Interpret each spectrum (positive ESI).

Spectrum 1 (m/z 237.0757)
55.935, 1
81.070, 1
95.086, 1
148.051, 2
163.039, 2 "C9H7O3+"
166.062, 2
175.039, 1 "C10H7O3+"
176.047, 17 "C10H8O3+•"
177.052, 1
178.062, 8 "C10H10O3+•"
179.067, 1
181.086, 2 "C10H13O3+"
181.100, 1
183.911, 1
191.034, 10 "C10H7O4+"
192.040, 1
193.049, 10 "C10H9O4+"
194.057, 2
195.116, 1
201.923, 1
203.034, 1 "C11H7O4+"
204.041, 12 "C11H8O4+•"
205.046, 1
207.029, 11 "C10H7O5+"
209.080, 2 "C11H13O4+"
209.097, 1
213.923, 2
221.044, 2 "C11H9O5+"
222.052, 29 "C11H10O5+•"
222.100, 1
223.055, 2
237.075, 100 "C12H13O5+ precursor"
Result: [M+H]+ of 6,7,8-trimethoxychromen-2-one (C12H12O5); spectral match. c1cc(=O)oc2c(OC)c(OC)c(OC)cc12. Class: Phenylpropanoids and polyketides / Coumarins and derivatives. Retention time: 4.3 min.

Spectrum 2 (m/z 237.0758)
55.935, 2
81.070, 1
91.055, 3
121.101, 1
131.049, 2
148.052, 3
159.044, 3
163.039, 2 "C9H7O3+"
166.062, 2
169.932, 1
175.038, 1
176.047, 17 "C10H8O3+•"
177.052, 2
178.062, 8 "C10H10O3+•"
181.085, 2 "C10H13O3+"
181.100, 1
183.912, 2
191.034, 11 "C10H7O4+"
191.084, 1
192.039, 1
193.049, 12 "C10H9O4+"
194.057, 2
201.921, 1
203.033, 1 "C11H7O4+"
204.041, 12 "C11H8O4+•"
205.044, 1
207.029, 12 "C10H7O5+"
209.078, 3
209.098, 3
213.923, 3
219.080, 3
221.044, 2 "C11H9O5+"
222.052, 31 "C11H10O5+•"
222.101, 1
223.056, 2
237.074, 100 "C12H13O5+ precursor"
Result: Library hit: 6,7,8-trimethoxychromen-2-one; C12H12O5; [M+H]+; o1c(=O)ccc2cc(OC)c(OC)c(OC)c12. Belongs to Phenylpropanoids and polyketides > Coumarins and derivatives. Retention time: 4.7 min.

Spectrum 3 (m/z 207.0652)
115.964, 6
119.085, 1
121.065, 1 "C8H9O+"
133.102, 1
133.975, 1
136.052, 2 "C8H8O2+•"
147.116, 1
148.052, 2 "C9H8O2+•"
151.075, 14 "C9H11O2+"
152.079, 1
163.039, 2 "C9H7O3+"
163.075, 1 "C10H11O2+"
179.070, 12 "C10H11O3+"
184.969, 1
191.034, 2 "C10H7O4+"
192.042, 7 "C10H8O4+•"
207.065, 100 "C11H11O4+ precursor"
Result: Scoparone, C11H10O4, [M+H]+, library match (level 2). SMILES COc1cc2ccc(=O)oc2cc1OC. Retention time: 4.3 min.

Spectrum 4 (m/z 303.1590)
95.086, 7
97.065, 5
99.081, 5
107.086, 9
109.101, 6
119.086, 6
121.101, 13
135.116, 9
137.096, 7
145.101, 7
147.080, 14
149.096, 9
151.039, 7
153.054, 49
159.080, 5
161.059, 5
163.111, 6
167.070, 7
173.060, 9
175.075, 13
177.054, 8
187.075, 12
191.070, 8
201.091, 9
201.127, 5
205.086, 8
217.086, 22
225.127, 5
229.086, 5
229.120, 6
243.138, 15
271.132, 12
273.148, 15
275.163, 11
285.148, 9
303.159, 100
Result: No confident match or formula. Retention time: 4.4 min.

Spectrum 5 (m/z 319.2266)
81.070, 45 "C6H9+"
93.070, 37 "C7H9+"
95.086, 43 "C7H11+"
105.070, 46 "C8H9+"
107.086, 100 "C8H11+"
109.101, 37 "C8H13+"
117.070, 22 "C9H9+"
119.086, 86 "C9H11+"
121.101, 44 "C9H13+"
123.117, 37 "C9H15+"
131.086, 48 "C10H11+"
133.101, 67 "C10H13+"
135.081, 23 "C9H11O+"
135.117, 44 "C10H15+"
137.133, 15
145.101, 26 "C11H13+"
147.080, 20 "C10H11O+"
147.117, 25 "C11H15+"
149.096, 20
149.132, 21 "C11H17+"
151.075, 23
157.101, 19 "C12H13+"
159.117, 25 "C12H15+"
161.096, 27 "C11H13O+"
161.132, 15 "C12H17+"
165.091, 67
171.117, 35 "C13H15+"
173.132, 23 "C13H17+"
177.091, 66
179.106, 36
185.132, 20 "C14H17+"
199.148, 16 "C15H19+"
231.138, 15
241.195, 46
255.211, 15
301.216, 33
Result: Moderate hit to 7-hydroxy-10-(hydroxymethyl)-4,8,11,15-tetramethylbicyclo[11.2.0]pentadeca-4,8,14-trien-6-one, C1=C(C)CCC2C(C)=CC2CC(C)C(CO)C=C(C)C(O)C1=O; C20H30O3 as [M+H]+. The formula is firmer than the structure. Ambiguous: CC1=CC(=O)C(=O)C(C)CC(CO)C(C)CC2C=C(C)C2CC1 fits too. Retention time: 4.7 min.

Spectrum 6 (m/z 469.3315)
69.034, 43
81.070, 44 "C6H9+"
93.070, 51 "C7H9+"
95.049, 41
95.086, 87 "C7H11+"
99.044, 21
105.070, 52 "C8H9+"
107.086, 68 "C8H11+"
109.101, 43 "C8H13+"
119.086, 100 "C9H11+"
121.101, 73 "C9H13+"
123.117, 16 "C9H15+"
131.086, 39 "C10H11+"
133.101, 77 "C10H13+"
135.117, 31 "C10H15+"
143.085, 31
145.101, 51 "C11H13+"
147.117, 53 "C11H15+"
149.133, 19 "C11H17+"
157.101, 41 "C12H13+"
159.117, 62 "C12H15+"
161.132, 67 "C12H17+"
163.148, 23 "C12H19+"
171.117, 35 "C13H15+"
173.132, 48 "C13H17+"
175.148, 28 "C13H19+"
185.132, 15
187.148, 68 "C14H19+"
189.164, 87 "C14H21+"
199.148, 53 "C15H19+"
201.164, 60
203.179, 22
213.164, 24
215.179, 49
217.158, 38 "C15H21O+"
261.184, 15
Result: [M+H]+ of C30H44O4; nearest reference CC1(C(=O)O)CCC2(C)CCC3(C)C(=C2C1)CC(=O)C1C2(C)CCC(=O)C(C)(C)C2CCC13C, or a close isomer. Retention time: 4.3 min.

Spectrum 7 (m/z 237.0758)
55.935, 2
148.052, 2
163.039, 1 "C9H7O3+"
166.062, 2
169.933, 1
175.039, 1 "C10H7O3+"
176.047, 17 "C10H8O3+•"
177.052, 2
178.062, 8 "C10H10O3+•"
181.086, 2 "C10H13O3+"
183.912, 2
191.034, 9 "C10H7O4+"
192.039, 1
193.050, 12 "C10H9O4+"
194.056, 3
195.080, 1
201.922, 1
203.033, 1 "C11H7O4+"
203.938, 1
204.042, 13 "C11H8O4+•"
205.046, 1
207.029, 13 "C10H7O5+"
208.033, 1
209.079, 3
209.096, 1
213.923, 2
221.045, 3 "C11H9O5+"
222.052, 31 "C11H10O5+•"
223.057, 2
237.076, 100 "C12H13O5+ precursor"
Result: Putatively 6,7,8-trimethoxychromen-2-one (C12H12O5, [M+H]+): COc1cc2ccc(=O)oc2c(OC)c1OC. (Phenylpropanoids and polyketides > Coumarins and derivatives). Retention time: 4.9 min.

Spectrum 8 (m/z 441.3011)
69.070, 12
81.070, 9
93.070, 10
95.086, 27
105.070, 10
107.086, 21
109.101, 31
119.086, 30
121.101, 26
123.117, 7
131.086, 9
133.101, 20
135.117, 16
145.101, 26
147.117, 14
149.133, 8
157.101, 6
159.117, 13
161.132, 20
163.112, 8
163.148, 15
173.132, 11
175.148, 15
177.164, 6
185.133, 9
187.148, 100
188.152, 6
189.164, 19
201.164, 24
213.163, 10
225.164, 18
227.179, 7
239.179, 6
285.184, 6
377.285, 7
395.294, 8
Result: No confident match or formula. Retention time: 5.1 min.

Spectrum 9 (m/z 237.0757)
55.935, 2
63.994, 2
63.998, 1
81.070, 1
93.070, 1
95.086, 1
121.101, 3
148.052, 2
159.116, 1
161.132, 2
163.039, 2 "C9H7O3+"
166.062, 2
169.932, 1
175.038, 2 "C10H7O3+"
176.047, 16 "C10H8O3+•"
177.053, 1
178.062, 6 "C10H10O3+•"
181.086, 2 "C10H13O3+"
183.912, 2
191.034, 10 "C10H7O4+"
192.039, 1
193.049, 11 "C10H9O4+"
194.056, 2
201.164, 1
201.923, 1
203.033, 1 "C11H7O4+"
204.042, 12 "C11H8O4+•"
205.046, 1
207.029, 12 "C10H7O5+"
209.079, 2
213.923, 2
221.045, 2 "C11H9O5+"
222.052, 30 "C11H10O5+•"
222.102, 1
223.055, 2
237.075, 100 "C12H13O5+ precursor"
Result: [M+H]+ of 6,7,8-trimethoxychromen-2-one (C12H12O5); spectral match. COc1cc2ccc(=O)oc2c(OC)c1OC. (Coumarins and derivatives). Retention time: 4.8 min.

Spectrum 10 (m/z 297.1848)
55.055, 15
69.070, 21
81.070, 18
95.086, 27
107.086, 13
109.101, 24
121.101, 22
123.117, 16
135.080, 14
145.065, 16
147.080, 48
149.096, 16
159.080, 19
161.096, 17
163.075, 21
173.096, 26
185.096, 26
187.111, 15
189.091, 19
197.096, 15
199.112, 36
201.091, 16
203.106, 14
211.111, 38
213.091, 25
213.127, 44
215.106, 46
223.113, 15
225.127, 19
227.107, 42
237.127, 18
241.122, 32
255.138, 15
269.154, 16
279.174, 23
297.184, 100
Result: Not annotated. Retention time: 4.4 min.

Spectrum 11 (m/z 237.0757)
55.935, 2
69.070, 1
81.070, 1
93.070, 1
95.086, 1
109.101, 1
121.101, 1
137.096, 1
148.052, 3
161.132, 1
163.039, 2 "C9H7O3+"
166.062, 2
175.039, 1 "C10H7O3+"
176.047, 16 "C10H8O3+•"
177.050, 2
178.062, 9 "C10H10O3+•"
179.143, 1
181.086, 2 "C10H13O3+"
181.101, 1
183.912, 2
191.034, 11 "C10H7O4+"
192.040, 1
193.049, 12 "C10H9O4+"
194.055, 2
195.117, 1
203.034, 1 "C11H7O4+"
204.042, 12 "C11H8O4+•"
205.045, 1
207.029, 12 "C10H7O5+"
208.033, 1
209.080, 2
213.922, 2
221.044, 2 "C11H9O5+"
222.052, 29 "C11H10O5+•"
223.055, 2
237.076, 100 "C12H13O5+ precursor"
Result: Level 2: 6,7,8-trimethoxychromen-2-one | C12H12O5 | [M+H]+ | COc1cc2ccc(=O)oc2c(OC)c1OC. Compound class: Coumarins and derivatives. Retention time: 4.8 min.

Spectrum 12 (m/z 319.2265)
69.070, 17 "C5H9+"
81.070, 43 "C6H9+"
93.070, 34 "C7H9+"
95.086, 50 "C7H11+"
105.070, 42 "C8H9+"
107.086, 100 "C8H11+"
109.102, 34 "C8H13+"
117.070, 26 "C9H9+"
119.086, 81 "C9H11+"
121.101, 50 "C9H13+"
123.117, 34 "C9H15+"
131.085, 28 "C10H11+"
133.101, 68 "C10H13+"
135.080, 19 "C9H11O+"
135.117, 39 "C10H15+"
145.101, 30 "C11H13+"
147.080, 18 "C10H11O+"
147.117, 31 "C11H15+"
149.096, 22
149.132, 24 "C11H17+"
151.075, 23
157.101, 24 "C12H13+"
159.117, 32 "C12H15+"
161.096, 26 "C11H13O+"
161.132, 18 "C12H17+"
165.091, 61
171.116, 35 "C13H15+"
173.132, 24 "C13H17+"
177.091, 71
179.107, 35
185.133, 31 "C14H17+"
187.148, 19 "C14H19+"
241.195, 49
255.210, 26
283.206, 26
301.216, 51
Result: Level 3: C20H30O3 | [M+H]+ | 7-hydroxy-10-(hydroxymethyl)-4,8,11,15-tetramethylbicyclo[11.2.0]pentadeca-4,8,14-trien-6-one or isomer | CC1=CC(=O)C(O)C(C)=CC(CO)C(C)CC2C=C(C)C2CC1 Alternative with the same formula: CC1=CC(=O)C(=O)C(C)CC(CO)C(C)CC2C=C(C)C2CC1. Belongs to Organooxygen compounds. Retention time: 4.7 min.

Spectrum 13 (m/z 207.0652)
115.964, 7
133.974, 2
136.052, 2 "C8H8O2+•"
147.116, 1
148.052, 2 "C9H8O2+•"
151.075, 14 "C9H11O2+"
152.079, 1
163.039, 1 "C9H7O3+"
163.075, 2 "C10H11O2+"
179.070, 12 "C10H11O3+"
180.073, 1
184.969, 1
191.034, 2 "C10H7O4+"
192.041, 6 "C10H8O4+•"
192.092, 1
207.065, 100 "C11H11O4+ precursor"
Result: Putatively Scoparone (C11H10O4, [M+H]+): c1(OC)cc2ccc(=O)oc2cc1OC. (Phenylpropanoids and polyketides > Coumarins and derivatives). Retention time: 4.4 min.

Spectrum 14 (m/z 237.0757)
55.935, 1
69.070, 2
71.049, 1
81.070, 1
95.086, 1
107.086, 1
109.101, 1
121.101, 1
148.052, 2
163.039, 3 "C9H7O3+"
166.062, 2
175.039, 1 "C10H7O3+"
176.047, 15 "C10H8O3+•"
177.052, 1
178.062, 7 "C10H10O3+•"
181.086, 2 "C10H13O3+"
183.912, 2
191.034, 10 "C10H7O4+"
193.049, 10 "C10H9O4+"
194.055, 2
201.922, 1
203.033, 1 "C11H7O4+"
204.042, 12 "C11H8O4+•"
205.046, 1
207.029, 12 "C10H7O5+"
208.032, 1
209.080, 4 "C11H13O4+"
213.922, 3
219.117, 1
221.044, 2 "C11H9O5+"
222.052, 28 "C11H10O5+•"
222.102, 2
223.056, 2
237.075, 100 "C12H13O5+ precursor"
Result: [M+H]+, C12H12O5, COc1cc2ccc(=O)oc2c(OC)c1OC, 6,7,8-trimethoxychromen-2-one [level 2]. Retention time: 4.5 min.

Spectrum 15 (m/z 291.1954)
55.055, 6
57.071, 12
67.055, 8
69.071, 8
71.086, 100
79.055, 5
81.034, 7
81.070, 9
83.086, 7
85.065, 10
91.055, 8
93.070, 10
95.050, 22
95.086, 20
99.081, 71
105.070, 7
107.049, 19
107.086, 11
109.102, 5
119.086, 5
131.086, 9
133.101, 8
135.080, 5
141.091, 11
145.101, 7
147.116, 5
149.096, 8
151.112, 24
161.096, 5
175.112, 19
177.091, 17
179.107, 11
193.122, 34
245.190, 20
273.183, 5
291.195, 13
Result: Unknown. Retention time: 4.9 min.

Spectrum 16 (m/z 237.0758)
55.935, 2
67.055, 1
81.070, 1
95.086, 1
107.086, 1
109.101, 1
121.101, 1
135.044, 1
148.052, 3
163.039, 2 "C9H7O3+"
166.063, 2
169.933, 1
175.039, 1 "C10H7O3+"
176.047, 16 "C10H8O3+•"
177.051, 1
178.062, 8 "C10H10O3+•"
181.086, 2 "C10H13O3+"
183.912, 2
191.034, 10 "C10H7O4+"
192.040, 1
193.050, 11 "C10H9O4+"
194.056, 2
195.116, 1
201.923, 2
203.034, 1 "C11H7O4+"
204.042, 12 "C11H8O4+•"
205.046, 1
207.029, 13 "C10H7O5+"
208.032, 1
209.080, 2 "C11H13O4+"
213.923, 3
221.045, 2 "C11H9O5+"
222.052, 28 "C11H10O5+•"
223.056, 2
237.076, 100 "C12H13O5+ precursor"
Result: Level 2: 6,7,8-trimethoxychromen-2-one | C12H12O5 | [M+H]+ | COc1cc2ccc(=O)oc2c(OC)c1OC. Class: Coumarins and derivatives. Retention time: 4.5 min.

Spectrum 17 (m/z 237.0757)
55.935, 1
148.052, 2
163.039, 1 "C9H7O3+"
166.062, 2
169.933, 1
175.039, 1 "C10H7O3+"
176.047, 16 "C10H8O3+•"
177.053, 1
178.063, 7 "C10H10O3+•"
179.068, 1
181.086, 2 "C10H13O3+"
183.912, 2
191.034, 7 "C10H7O4+"
192.040, 1
193.049, 11 "C10H9O4+"
194.056, 2
195.116, 1
201.922, 1
203.034, 1 "C11H7O4+"
204.042, 12 "C11H8O4+•"
205.046, 1
207.029, 12 "C10H7O5+"
208.032, 1
209.080, 2 "C11H13O4+"
213.922, 3
221.045, 2 "C11H9O5+"
222.052, 30 "C11H10O5+•"
222.103, 1
223.055, 2
237.076, 100 "C12H13O5+ precursor"
Result: C12H12O5, seen as [M+H]+. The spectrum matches 6,7,8-trimethoxychromen-2-one, COc1cc2ccc(=O)oc2c(OC)c1OC (MSI level 2). Retention time: 4.3 min.

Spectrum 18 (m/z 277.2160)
55.055, 16 "C4H7+"
57.070, 6 "C4H9+"
67.055, 26 "C5H7+"
69.070, 18 "C5H9+"
79.055, 56 "C6H7+"
81.070, 38 "C6H9+"
83.086, 10 "C6H11+"
91.054, 11 "C7H7+"
93.070, 100 "C7H9+"
94.073, 4
95.086, 32 "C7H11+"
97.065, 4 "C6H9O+"
97.101, 8 "C7H13+"
105.070, 11 "C8H9+"
107.086, 65 "C8H11+"
109.101, 15 "C8H13+"
117.070, 3 "C9H9+"
119.085, 13 "C9H11+"
121.101, 66 "C9H13+"
123.117, 5 "C9H15+"
131.086, 6 "C10H11+"
133.101, 15 "C10H13+"
135.117, 62 "C10H15+"
136.120, 3
145.101, 6 "C11H13+"
147.117, 11 "C11H15+"
149.132, 25 "C11H17+"
159.117, 5 "C12H15+"
161.132, 6 "C12H17+"
163.148, 6 "C12H19+"
171.116, 4
175.148, 3 "C13H19+"
235.111, 5
235.170, 3 "C15H23O2+"
262.135, 4
277.216, 11 "C18H29O2+ precursor"
Result: C18H30O3, seen as [M+H-H2O]+: FA 18:3;O. Retention time: 5.3 min.

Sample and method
Source: Euphorbiaceae
Mass spectrometer: Q-Exactive Plus
Preparation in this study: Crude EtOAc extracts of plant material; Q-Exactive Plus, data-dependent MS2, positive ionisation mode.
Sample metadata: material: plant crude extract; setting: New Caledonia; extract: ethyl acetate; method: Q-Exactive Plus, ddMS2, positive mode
Study: New Caledonian Euphorbiaceae part1
MassIVE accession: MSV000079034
